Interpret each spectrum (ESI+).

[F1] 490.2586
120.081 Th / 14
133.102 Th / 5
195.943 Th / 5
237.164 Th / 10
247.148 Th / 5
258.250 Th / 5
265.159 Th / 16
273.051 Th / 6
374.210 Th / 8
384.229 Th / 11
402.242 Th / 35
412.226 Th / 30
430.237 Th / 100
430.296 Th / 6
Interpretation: Composition C30H36NO5+; not identified further. Likely class: Cytochalasans. Confidence 0.98. RT 419 s.
Fragment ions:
120.081 = C8H10N+
237.164 = C18H21+
247.148 = C19H19+
265.159 = C19H21O+
374.210 = C25H28NO2+
384.229 = C24H32O4+•
402.242 = C27H32NO2+ loss of C3H4O3
412.226 = C28H30NO2+ loss of C2H6O3
430.237 = C28H32NO3+ loss of C2H4O2

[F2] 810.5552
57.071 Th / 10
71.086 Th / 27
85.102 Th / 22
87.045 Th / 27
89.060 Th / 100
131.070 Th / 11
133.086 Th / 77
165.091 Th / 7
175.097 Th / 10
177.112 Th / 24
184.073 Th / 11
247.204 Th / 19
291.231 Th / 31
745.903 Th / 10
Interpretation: Ion C41H80NO14+, likely [M+NH4]+ of C41H76O14; structure open. Likely class: Phenol ethers. Confidence 0.93. RT 504 s.
Fragment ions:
57.071 = C4H9+
71.086 = C5H11+
85.102 = C6H13+
87.045 = C4H7O2+
89.060 = C4H9O2+
131.070 = C6H11O3+
133.086 = C6H13O3+
165.091 = C10H13O2+
175.097 = C8H15O4+
177.112 = C8H17O4+
184.073 = C9H12O4+•
291.231 = C19H31O2+
Structure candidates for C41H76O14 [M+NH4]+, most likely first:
CCCCCCCCCc1ccc(OCCOCCOCCOCCOCCOCCOCCOCCOCCOCCOCCOCCOCCO)cc1: 0.46
CCCCCCC(C)(C)c1ccc(OCCOCCOCCOCCOCCOCCOCCOCCOCCOCCOCCOCCOCCO)cc1: 0.07
CCC(C)CCC(CC)c1ccc(OCCOCCOCCOCCOCCOCCOCCOCCOCCOCCOCCOCCOCCO)cc1: 0.05
CCCCCC(C)(CC)c1ccc(OCCOCCOCCOCCOCCOCCOCCOCCOCCOCCOCCOCCOCCO)cc1: 0.04
none of these: 0.38

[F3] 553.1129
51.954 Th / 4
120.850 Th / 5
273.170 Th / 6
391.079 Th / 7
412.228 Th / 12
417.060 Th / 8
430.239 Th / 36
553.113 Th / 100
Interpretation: Unknown. RT 420 s.

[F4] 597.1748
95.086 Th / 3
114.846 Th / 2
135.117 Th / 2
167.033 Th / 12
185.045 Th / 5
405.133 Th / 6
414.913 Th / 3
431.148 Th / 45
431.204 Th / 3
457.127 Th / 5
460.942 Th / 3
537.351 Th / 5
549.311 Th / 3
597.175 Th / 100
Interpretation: Ion C34H29O10+, likely [M+H]+ of C34H28O10; structure open. Confidence 0.95. RT 499 s.
Fragment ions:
95.086 = C7H11+
135.117 = C10H15+
167.033 = C8H7O4+
185.045 = C8H9O5+
405.133 = C24H21O6+
431.148 = C26H23O6+
457.127 = C27H21O7+
597.175 = C34H29O10+ precursor
Structure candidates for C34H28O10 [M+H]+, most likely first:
COc1ccc(-c2cc(=O)c3c(O)cc(OC)c(-c4cc(C5CC(=O)c6c(O)cc(OC)cc6O5)ccc4OC)c3o2)cc1 (in silico): 0.18
none of these: 0.82

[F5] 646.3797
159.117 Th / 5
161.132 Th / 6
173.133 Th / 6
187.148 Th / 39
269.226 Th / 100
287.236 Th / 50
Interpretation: Ion C32H56NO12+, likely [M+NH4]+ of C32H52O12; structure open. Likely class: Prenol lipids. Confidence 0.99. RT 367 s.
Fragment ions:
159.117 = C12H15+
161.132 = C12H17+
173.133 = C13H17+
187.148 = C14H19+
269.226 = C20H29+
287.236 = C20H31O+

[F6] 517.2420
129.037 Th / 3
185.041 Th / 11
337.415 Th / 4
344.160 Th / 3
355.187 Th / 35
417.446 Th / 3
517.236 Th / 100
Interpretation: Unassigned. RT 374 s.

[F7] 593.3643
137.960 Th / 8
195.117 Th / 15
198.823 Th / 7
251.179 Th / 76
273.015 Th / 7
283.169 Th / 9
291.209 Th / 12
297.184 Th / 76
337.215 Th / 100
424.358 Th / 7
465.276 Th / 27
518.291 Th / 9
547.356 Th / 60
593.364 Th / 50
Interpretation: Unknown. RT 398 s.

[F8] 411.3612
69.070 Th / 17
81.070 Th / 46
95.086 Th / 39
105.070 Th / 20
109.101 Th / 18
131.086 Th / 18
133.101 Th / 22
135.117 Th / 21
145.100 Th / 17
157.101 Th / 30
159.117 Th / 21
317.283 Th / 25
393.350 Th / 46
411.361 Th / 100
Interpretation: Composition C29H47O+; not identified further. Likely class: Steroids and steroid derivatives. Confidence 1.00. RT 473 s.
Fragment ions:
69.070 = C5H9+
81.070 = C6H9+
95.086 = C7H11+
105.070 = C8H9+
109.101 = C8H13+
131.086 = C10H11+
133.101 = C10H13+
135.117 = C10H15+
145.100 = C11H13+
157.101 = C12H13+
159.117 = C12H15+
317.283 = C22H37O+ loss of C7H10
393.350 = C29H45+ loss of H2O
411.361 = C29H47O+ precursor

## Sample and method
Source: Wollemia nobilis
Mass spectrometer: Orbitrap Fusion
Study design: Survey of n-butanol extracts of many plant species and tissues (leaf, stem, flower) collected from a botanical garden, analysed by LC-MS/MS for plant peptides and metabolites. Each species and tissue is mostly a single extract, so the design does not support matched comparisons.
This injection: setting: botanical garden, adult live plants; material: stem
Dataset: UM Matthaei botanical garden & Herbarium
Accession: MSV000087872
